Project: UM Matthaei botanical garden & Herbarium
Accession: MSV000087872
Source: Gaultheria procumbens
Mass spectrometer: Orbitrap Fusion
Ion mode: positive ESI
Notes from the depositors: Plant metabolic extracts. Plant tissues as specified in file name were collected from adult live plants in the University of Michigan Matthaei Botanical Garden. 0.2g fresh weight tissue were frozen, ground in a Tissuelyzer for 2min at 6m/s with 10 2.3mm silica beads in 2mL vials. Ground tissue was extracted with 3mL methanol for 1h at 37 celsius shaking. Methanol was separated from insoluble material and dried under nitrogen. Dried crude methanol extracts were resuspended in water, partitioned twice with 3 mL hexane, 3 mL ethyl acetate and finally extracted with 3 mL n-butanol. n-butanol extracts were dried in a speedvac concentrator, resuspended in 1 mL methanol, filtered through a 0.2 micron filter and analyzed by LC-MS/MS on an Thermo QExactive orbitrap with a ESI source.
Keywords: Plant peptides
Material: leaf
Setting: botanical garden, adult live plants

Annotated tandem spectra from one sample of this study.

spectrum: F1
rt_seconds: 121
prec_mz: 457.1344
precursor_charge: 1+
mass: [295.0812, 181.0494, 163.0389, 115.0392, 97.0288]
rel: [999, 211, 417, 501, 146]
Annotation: Composition C20H25O12+; not identified further. (p = 1.00).
Annotated peaks: 295.0812 = C14H15O7+; 181.0494 = C9H9O4+; 163.0389 = C9H7O3+; 115.0392 = C5H7O3+; 97.0288 = C5H5O2+

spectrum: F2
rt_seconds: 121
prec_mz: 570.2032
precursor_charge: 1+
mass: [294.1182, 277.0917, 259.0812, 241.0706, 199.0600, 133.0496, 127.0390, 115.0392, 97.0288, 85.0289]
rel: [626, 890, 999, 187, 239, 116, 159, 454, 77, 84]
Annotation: Composition C22H36NO16+; not identified further. (p = 0.95).
Annotated peaks: 294.1182 = C11H20NO8+; 277.0917 = C11H17O8+; 259.0812 = C11H15O7+; 241.0706 = C11H13O6+; 199.0600 = C9H11O5+; 133.0496 = C5H9O4+; 127.0390 = C6H7O3+; 115.0392 = C5H7O3+; 97.0288 = C5H5O2+; 85.0289 = C4H5O2+

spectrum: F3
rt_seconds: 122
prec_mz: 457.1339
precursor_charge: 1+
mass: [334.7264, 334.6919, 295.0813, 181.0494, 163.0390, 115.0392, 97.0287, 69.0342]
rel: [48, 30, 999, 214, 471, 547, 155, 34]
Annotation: Composition C20H25O12+; not identified further. (p = 1.00).
Annotated peaks: 295.0813 = C14H15O7+; 181.0494 = C9H9O4+; 163.0390 = C9H7O3+; 115.0392 = C5H7O3+; 97.0287 = C5H5O2+

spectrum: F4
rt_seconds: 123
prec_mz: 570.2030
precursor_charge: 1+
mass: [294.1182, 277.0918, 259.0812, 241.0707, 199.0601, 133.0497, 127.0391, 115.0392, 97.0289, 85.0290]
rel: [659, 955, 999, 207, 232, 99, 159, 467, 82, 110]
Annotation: Composition C22H36NO16+; not identified further. (p = 0.95).
Annotated peaks: 294.1182 = C11H20NO8+; 277.0918 = C11H17O8+; 259.0812 = C11H15O7+; 241.0707 = C11H13O6+; 199.0601 = C9H11O5+; 133.0497 = C5H9O4+; 127.0391 = C6H7O3+; 115.0392 = C5H7O3+; 97.0289 = C5H5O2+; 85.0290 = C4H5O2+

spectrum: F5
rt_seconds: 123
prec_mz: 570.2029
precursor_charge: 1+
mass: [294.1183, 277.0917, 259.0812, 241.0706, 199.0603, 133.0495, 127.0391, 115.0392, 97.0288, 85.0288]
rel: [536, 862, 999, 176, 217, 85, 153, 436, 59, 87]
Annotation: Composition C22H36NO16+; not identified further. (p = 0.95).
Annotated peaks: 294.1183 = C11H20NO8+; 277.0917 = C11H17O8+; 259.0812 = C11H15O7+; 241.0706 = C11H13O6+; 199.0603 = C9H11O5+; 133.0495 = C5H9O4+; 127.0391 = C6H7O3+; 115.0392 = C5H7O3+; 97.0288 = C5H5O2+; 85.0288 = C4H5O2+

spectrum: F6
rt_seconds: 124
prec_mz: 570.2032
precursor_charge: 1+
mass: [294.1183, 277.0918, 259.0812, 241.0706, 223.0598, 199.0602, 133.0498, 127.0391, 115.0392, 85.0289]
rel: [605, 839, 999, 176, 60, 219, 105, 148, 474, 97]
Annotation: Composition C22H36NO16+; not identified further. (p = 0.95).
Annotated peaks: 294.1183 = C11H20NO8+; 277.0918 = C11H17O8+; 259.0812 = C11H15O7+; 241.0706 = C11H13O6+; 223.0598 = C11H11O5+; 199.0602 = C9H11O5+; 133.0498 = C5H9O4+; 127.0391 = C6H7O3+; 115.0392 = C5H7O3+; 85.0289 = C4H5O2+

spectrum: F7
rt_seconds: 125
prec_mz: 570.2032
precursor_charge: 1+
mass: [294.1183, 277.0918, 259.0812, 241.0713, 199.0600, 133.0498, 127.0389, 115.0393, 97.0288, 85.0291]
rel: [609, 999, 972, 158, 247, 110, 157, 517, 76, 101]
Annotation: Composition C22H36NO16+; not identified further. (p = 0.95).
Annotated peaks: 294.1183 = C11H20NO8+; 277.0918 = C11H17O8+; 259.0812 = C11H15O7+; 241.0713 = C11H13O6+; 199.0600 = C9H11O5+; 133.0498 = C5H9O4+; 127.0389 = C6H7O3+; 115.0393 = C5H7O3+; 97.0288 = C5H5O2+; 85.0291 = C4H5O2+

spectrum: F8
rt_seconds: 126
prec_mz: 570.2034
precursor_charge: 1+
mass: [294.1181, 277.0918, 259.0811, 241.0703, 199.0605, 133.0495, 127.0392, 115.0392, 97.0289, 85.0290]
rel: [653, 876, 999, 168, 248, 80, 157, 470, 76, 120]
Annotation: Composition C22H36NO16+; not identified further. (p = 0.95).
Annotated peaks: 294.1181 = C11H20NO8+; 277.0918 = C11H17O8+; 259.0811 = C11H15O7+; 241.0703 = C11H13O6+; 199.0605 = C9H11O5+; 133.0495 = C5H9O4+; 127.0392 = C6H7O3+; 115.0392 = C5H7O3+; 97.0289 = C5H5O2+; 85.0290 = C4H5O2+

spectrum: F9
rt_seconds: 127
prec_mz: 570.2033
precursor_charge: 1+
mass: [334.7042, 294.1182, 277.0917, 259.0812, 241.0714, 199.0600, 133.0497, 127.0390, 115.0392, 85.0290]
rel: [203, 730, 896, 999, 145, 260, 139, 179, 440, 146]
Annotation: Composition C22H36NO16+; not identified further. (p = 0.95).
Annotated peaks: 294.1182 = C11H20NO8+; 277.0917 = C11H17O8+; 259.0812 = C11H15O7+; 241.0714 = C11H13O6+; 199.0600 = C9H11O5+; 133.0497 = C5H9O4+; 127.0390 = C6H7O3+; 115.0392 = C5H7O3+; 85.0290 = C4H5O2+

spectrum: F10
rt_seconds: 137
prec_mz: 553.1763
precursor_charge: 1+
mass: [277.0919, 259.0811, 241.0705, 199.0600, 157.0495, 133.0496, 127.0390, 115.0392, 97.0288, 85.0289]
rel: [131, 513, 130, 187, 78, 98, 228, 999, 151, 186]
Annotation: Best ion formula, uncertain: C22H33O16+. (p = 0.84).
Annotated peaks: 277.0919 = C11H17O8+; 259.0811 = C11H15O7+; 241.0705 = C11H13O6+; 199.0600 = C9H11O5+; 157.0495 = C7H9O4+; 133.0496 = C5H9O4+; 127.0390 = C6H7O3+; 115.0392 = C5H7O3+; 97.0288 = C5H5O2+; 85.0289 = C4H5O2+

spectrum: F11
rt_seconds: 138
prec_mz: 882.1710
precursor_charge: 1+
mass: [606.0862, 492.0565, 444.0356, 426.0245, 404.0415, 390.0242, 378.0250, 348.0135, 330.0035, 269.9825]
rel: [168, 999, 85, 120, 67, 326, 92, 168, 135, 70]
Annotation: No confident match or formula.

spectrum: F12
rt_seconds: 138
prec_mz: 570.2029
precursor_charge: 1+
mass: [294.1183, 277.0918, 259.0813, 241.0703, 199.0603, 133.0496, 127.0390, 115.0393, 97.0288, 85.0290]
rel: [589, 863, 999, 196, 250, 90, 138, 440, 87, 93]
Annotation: Composition C22H36NO16+; not identified further. (p = 0.95).
Annotated peaks: 294.1183 = C11H20NO8+; 277.0918 = C11H17O8+; 259.0813 = C11H15O7+; 241.0703 = C11H13O6+; 199.0603 = C9H11O5+; 133.0496 = C5H9O4+; 127.0390 = C6H7O3+; 115.0393 = C5H7O3+; 97.0288 = C5H5O2+; 85.0290 = C4H5O2+

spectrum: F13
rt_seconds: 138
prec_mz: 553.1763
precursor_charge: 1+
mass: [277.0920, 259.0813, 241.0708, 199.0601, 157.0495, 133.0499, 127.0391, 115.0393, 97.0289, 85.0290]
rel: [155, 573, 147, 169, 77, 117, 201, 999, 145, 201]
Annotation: Best ion formula, uncertain: C22H33O16+. (p = 0.84).
Annotated peaks: 277.0920 = C11H17O8+; 259.0813 = C11H15O7+; 241.0708 = C11H13O6+; 199.0601 = C9H11O5+; 157.0495 = C7H9O4+; 133.0499 = C5H9O4+; 127.0391 = C6H7O3+; 115.0393 = C5H7O3+; 97.0289 = C5H5O2+; 85.0290 = C4H5O2+

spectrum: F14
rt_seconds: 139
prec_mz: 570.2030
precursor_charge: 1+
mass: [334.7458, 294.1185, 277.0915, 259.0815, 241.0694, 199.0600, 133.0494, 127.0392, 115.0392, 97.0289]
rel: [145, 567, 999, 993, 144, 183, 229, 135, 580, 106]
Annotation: Composition C22H36NO16+; not identified further. (p = 0.95).
Annotated peaks: 294.1185 = C11H20NO8+; 277.0915 = C11H17O8+; 259.0815 = C11H15O7+; 199.0600 = C9H11O5+; 133.0494 = C5H9O4+; 127.0392 = C6H7O3+; 115.0392 = C5H7O3+; 97.0289 = C5H5O2+

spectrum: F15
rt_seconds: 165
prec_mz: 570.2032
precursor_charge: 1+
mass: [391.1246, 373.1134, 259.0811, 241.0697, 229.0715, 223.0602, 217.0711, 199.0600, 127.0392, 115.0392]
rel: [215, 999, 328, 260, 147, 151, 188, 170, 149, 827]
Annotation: C22H36NO16+; most likely C22H32O16 as [M+NH4]+. No structure assigned. (p = 0.98).
Possible structures for C22H32O16 [M+NH4]+ (probability): O=C1CCC(=O)OCC2OC(OCC(=O)CCC(=O)OCC3OC(OC1)C(O)C(O)C3O)C(O)C(O)C2O: 0.13; something else: 0.87
Annotated peaks: 391.1246 = C16H23O11+; 373.1134 = C16H21O10+; 259.0811 = C11H15O7+; 241.0697 = C11H13O6+; 229.0715 = C10H13O6+; 223.0602 = C11H11O5+; 217.0711 = C9H13O6+; 199.0600 = C9H11O5+; 127.0392 = C6H7O3+; 115.0392 = C5H7O3+

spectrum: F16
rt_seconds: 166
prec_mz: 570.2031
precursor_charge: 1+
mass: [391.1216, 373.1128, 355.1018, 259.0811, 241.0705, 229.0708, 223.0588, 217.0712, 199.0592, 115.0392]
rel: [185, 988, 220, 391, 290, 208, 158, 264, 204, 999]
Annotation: C22H36NO16+; most likely C22H32O16 as [M+NH4]+. No structure assigned. (p = 0.98).
Possible structures for C22H32O16 [M+NH4]+ (probability): O=C1CCC(=O)OCC2OC(OCC(=O)CCC(=O)OCC3OC(OC1)C(O)C(O)C3O)C(O)C(O)C2O: 0.14; something else: 0.86
Annotated peaks: 373.1128 = C16H21O10+; 259.0811 = C11H15O7+; 241.0705 = C11H13O6+; 229.0708 = C10H13O6+; 217.0712 = C9H13O6+; 115.0392 = C5H7O3+

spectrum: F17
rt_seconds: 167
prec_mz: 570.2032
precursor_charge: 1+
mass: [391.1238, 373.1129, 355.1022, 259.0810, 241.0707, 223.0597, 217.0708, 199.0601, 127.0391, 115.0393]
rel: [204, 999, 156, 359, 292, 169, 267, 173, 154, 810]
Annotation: Composition C22H36NO16+; not identified further. (p = 0.99).
Annotated peaks: 391.1238 = C16H23O11+; 373.1129 = C16H21O10+; 259.0810 = C11H15O7+; 241.0707 = C11H13O6+; 223.0597 = C11H11O5+; 217.0708 = C9H13O6+; 199.0601 = C9H11O5+; 127.0391 = C6H7O3+; 115.0393 = C5H7O3+

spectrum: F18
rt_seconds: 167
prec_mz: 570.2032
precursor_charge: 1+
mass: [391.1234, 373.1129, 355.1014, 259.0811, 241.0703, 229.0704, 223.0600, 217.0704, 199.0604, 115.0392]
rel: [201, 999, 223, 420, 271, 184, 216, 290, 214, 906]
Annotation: Composition C22H36NO16+; not identified further. (p = 0.99).
Annotated peaks: 391.1234 = C16H23O11+; 373.1129 = C16H21O10+; 259.0811 = C11H15O7+; 241.0703 = C11H13O6+; 229.0704 = C10H13O6+; 223.0600 = C11H11O5+; 217.0704 = C9H13O6+; 199.0604 = C9H11O5+; 115.0392 = C5H7O3+

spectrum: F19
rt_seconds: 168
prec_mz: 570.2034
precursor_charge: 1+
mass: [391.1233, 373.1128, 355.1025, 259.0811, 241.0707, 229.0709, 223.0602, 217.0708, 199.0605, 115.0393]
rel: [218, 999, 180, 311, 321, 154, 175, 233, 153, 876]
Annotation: Composition C22H36NO16+; not identified further. (p = 0.99).
Annotated peaks: 391.1233 = C16H23O11+; 373.1128 = C16H21O10+; 259.0811 = C11H15O7+; 241.0707 = C11H13O6+; 229.0709 = C10H13O6+; 223.0602 = C11H11O5+; 217.0708 = C9H13O6+; 199.0605 = C9H11O5+; 115.0393 = C5H7O3+

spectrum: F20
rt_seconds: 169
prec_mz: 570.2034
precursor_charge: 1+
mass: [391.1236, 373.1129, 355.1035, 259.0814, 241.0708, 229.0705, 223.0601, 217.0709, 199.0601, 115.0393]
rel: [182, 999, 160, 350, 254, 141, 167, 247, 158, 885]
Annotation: Composition C22H36NO16+; not identified further. (p = 0.99).
Annotated peaks: 391.1236 = C16H23O11+; 373.1129 = C16H21O10+; 259.0814 = C11H15O7+; 241.0708 = C11H13O6+; 229.0705 = C10H13O6+; 223.0601 = C11H11O5+; 217.0709 = C9H13O6+; 199.0601 = C9H11O5+; 115.0393 = C5H7O3+

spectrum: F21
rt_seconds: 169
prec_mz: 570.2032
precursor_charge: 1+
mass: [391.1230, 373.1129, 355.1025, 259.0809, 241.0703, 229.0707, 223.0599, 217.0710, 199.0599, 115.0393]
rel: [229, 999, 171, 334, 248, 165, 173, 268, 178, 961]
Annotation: C22H36NO16+; most likely C22H32O16 as [M+NH4]+. No structure assigned. (p = 0.99).
Possible structures for C22H32O16 [M+NH4]+ (probability): O=C1CCC(=O)OCC2OC(OCC(=O)CCC(=O)OCC3OC(OC1)C(O)C(O)C3O)C(O)C(O)C2O: 0.14; something else: 0.86
Annotated peaks: 391.1230 = C16H23O11+; 373.1129 = C16H21O10+; 259.0809 = C11H15O7+; 241.0703 = C11H13O6+; 229.0707 = C10H13O6+; 223.0599 = C11H11O5+; 217.0710 = C9H13O6+; 199.0599 = C9H11O5+; 115.0393 = C5H7O3+

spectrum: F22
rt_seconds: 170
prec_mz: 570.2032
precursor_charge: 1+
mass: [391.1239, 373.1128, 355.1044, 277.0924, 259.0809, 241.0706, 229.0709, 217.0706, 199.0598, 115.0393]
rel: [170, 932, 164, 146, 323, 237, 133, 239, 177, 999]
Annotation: Composition C22H36NO16+; not identified further. (p = 0.99).
Annotated peaks: 391.1239 = C16H23O11+; 373.1128 = C16H21O10+; 277.0924 = C11H17O8+; 259.0809 = C11H15O7+; 241.0706 = C11H13O6+; 229.0709 = C10H13O6+; 217.0706 = C9H13O6+; 199.0598 = C9H11O5+; 115.0393 = C5H7O3+

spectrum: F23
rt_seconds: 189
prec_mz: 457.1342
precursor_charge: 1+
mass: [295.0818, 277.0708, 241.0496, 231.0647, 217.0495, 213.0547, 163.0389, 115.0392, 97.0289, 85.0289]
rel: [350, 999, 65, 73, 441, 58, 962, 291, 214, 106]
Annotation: Composition C20H25O12+; not identified further. (p = 1.00).
Annotated peaks: 295.0818 = C14H15O7+; 277.0708 = C14H13O6+; 241.0496 = C14H9O4+; 231.0647 = C13H11O4+; 217.0495 = C12H9O4+; 213.0547 = C13H9O3+; 163.0389 = C9H7O3+; 115.0392 = C5H7O3+; 97.0289 = C5H5O2+; 85.0289 = C4H5O2+

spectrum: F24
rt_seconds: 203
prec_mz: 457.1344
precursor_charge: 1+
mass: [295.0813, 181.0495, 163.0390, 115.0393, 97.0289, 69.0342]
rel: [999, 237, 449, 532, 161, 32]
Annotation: Composition C20H25O12+; not identified further. (p = 1.00).
Annotated peaks: 295.0813 = C14H15O7+; 181.0495 = C9H9O4+; 163.0390 = C9H7O3+; 115.0393 = C5H7O3+; 97.0289 = C5H5O2+

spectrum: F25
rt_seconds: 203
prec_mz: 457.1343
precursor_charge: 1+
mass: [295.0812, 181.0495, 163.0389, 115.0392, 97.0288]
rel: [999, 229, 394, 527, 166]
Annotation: Composition C20H25O12+; not identified further. (p = 1.00).
Annotated peaks: 295.0812 = C14H15O7+; 181.0495 = C9H9O4+; 163.0389 = C9H7O3+; 115.0392 = C5H7O3+; 97.0288 = C5H5O2+

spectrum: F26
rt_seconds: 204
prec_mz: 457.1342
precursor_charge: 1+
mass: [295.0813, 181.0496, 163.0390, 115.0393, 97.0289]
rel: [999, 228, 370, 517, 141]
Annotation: Composition C20H25O12+; not identified further. (p = 1.00).
Annotated peaks: 295.0813 = C14H15O7+; 181.0496 = C9H9O4+; 163.0390 = C9H7O3+; 115.0393 = C5H7O3+; 97.0289 = C5H5O2+

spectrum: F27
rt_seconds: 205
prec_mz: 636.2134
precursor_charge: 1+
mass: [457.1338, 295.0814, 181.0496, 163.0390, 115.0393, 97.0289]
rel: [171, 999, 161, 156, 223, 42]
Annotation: C26H38NO17+; most likely C26H34O17 as [M+NH4]+. No structure assigned. (p = 0.86).
Annotated peaks: 457.1338 = C20H25O12+; 295.0814 = C14H15O7+; 181.0496 = C9H9O4+; 163.0390 = C9H7O3+; 115.0393 = C5H7O3+; 97.0289 = C5H5O2+

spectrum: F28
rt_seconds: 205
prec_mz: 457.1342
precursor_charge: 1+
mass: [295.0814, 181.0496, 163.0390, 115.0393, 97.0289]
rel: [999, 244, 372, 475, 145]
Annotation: Composition C20H25O12+; not identified further. (p = 1.00).
Annotated peaks: 295.0814 = C14H15O7+; 181.0496 = C9H9O4+; 163.0390 = C9H7O3+; 115.0393 = C5H7O3+; 97.0289 = C5H5O2+

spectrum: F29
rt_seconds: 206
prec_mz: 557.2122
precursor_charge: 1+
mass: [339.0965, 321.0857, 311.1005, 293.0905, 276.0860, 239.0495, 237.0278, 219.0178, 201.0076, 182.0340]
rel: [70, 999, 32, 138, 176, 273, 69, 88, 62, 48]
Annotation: Unassigned.

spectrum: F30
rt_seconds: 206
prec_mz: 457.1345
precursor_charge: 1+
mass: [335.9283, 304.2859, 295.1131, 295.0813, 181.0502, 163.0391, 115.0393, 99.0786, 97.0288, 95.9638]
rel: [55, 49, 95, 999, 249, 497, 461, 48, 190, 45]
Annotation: Composition C20H25O12+; not identified further. (p = 1.00).
Annotated peaks: 295.0813 = C14H15O7+; 181.0502 = C9H9O4+; 163.0391 = C9H7O3+; 115.0393 = C5H7O3+; 97.0288 = C5H5O2+

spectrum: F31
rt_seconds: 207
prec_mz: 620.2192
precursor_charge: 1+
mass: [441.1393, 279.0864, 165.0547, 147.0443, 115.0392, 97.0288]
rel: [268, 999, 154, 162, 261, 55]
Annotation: C26H38NO16+; most likely C26H34O16 as [M+NH4]+. No structure assigned. (p = 0.77).
Annotated peaks: 441.1393 = C20H25O11+; 279.0864 = C14H15O6+; 165.0547 = C9H9O3+; 147.0443 = C9H7O2+; 115.0392 = C5H7O3+; 97.0288 = C5H5O2+

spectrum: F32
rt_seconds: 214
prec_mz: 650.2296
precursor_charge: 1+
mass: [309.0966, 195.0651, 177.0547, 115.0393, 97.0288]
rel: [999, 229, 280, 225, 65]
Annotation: C27H40NO17+; most likely C27H36O17 as [M+NH4]+. No structure assigned. (p = 0.92).
Annotated peaks: 309.0966 = C15H17O7+; 195.0651 = C10H11O4+; 177.0547 = C10H9O3+; 115.0393 = C5H7O3+; 97.0288 = C5H5O2+

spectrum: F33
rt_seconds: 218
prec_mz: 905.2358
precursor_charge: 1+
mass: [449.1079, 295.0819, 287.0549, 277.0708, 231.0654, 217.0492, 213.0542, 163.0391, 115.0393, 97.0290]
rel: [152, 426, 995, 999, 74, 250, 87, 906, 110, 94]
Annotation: Composition C41H45O23+; not identified further. (p = 0.98).
Annotated peaks: 449.1079 = C21H21O11+; 295.0819 = C14H15O7+; 287.0549 = C15H11O6+; 277.0708 = C14H13O6+; 231.0654 = C13H11O4+; 217.0492 = C12H9O4+; 213.0542 = C13H9O3+; 163.0391 = C9H7O3+; 115.0393 = C5H7O3+; 97.0290 = C5H5O2+

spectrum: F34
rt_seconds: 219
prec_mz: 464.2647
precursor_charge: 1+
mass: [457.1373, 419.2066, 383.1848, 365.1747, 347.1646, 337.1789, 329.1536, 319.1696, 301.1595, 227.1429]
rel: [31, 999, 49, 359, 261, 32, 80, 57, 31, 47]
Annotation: Unknown.

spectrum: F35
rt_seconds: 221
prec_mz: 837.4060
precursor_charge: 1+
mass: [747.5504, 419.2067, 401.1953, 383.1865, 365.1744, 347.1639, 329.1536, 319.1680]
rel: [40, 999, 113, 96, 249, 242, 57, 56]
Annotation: No confident match or formula.

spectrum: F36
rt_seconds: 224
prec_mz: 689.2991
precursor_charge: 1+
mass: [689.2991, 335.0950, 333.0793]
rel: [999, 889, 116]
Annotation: C30H50NaO16+; most likely C30H50O16 as [M+Na]+. No structure assigned. (p = 0.97).
Annotated peaks: 689.2991 = C30H50NaO16+ (precursor); 335.0950 = C11H20NaO10+; 333.0793 = C11H18NaO10+

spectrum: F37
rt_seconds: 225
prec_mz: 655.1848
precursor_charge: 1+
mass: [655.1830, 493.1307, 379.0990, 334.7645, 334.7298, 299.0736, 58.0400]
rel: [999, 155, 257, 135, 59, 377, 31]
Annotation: C27H36NaO17+; most likely C27H36O17 as [M+Na]+. No structure assigned. (p = 0.95).
Annotated peaks: 655.1830 = C27H36NaO17+ (precursor); 493.1307 = C21H26NaO12+; 379.0990 = C16H20NaO9+; 299.0736 = C11H16NaO8+

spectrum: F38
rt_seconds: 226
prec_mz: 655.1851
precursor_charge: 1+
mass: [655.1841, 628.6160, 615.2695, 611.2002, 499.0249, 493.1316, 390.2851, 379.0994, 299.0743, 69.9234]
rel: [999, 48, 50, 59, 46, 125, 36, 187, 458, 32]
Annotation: C27H36NaO17+; most likely C27H36O17 as [M+Na]+. No structure assigned. (p = 0.95).
Annotated peaks: 655.1841 = C27H36NaO17+ (precursor); 493.1316 = C21H26NaO12+; 379.0994 = C16H20NaO9+; 299.0743 = C11H16NaO8+
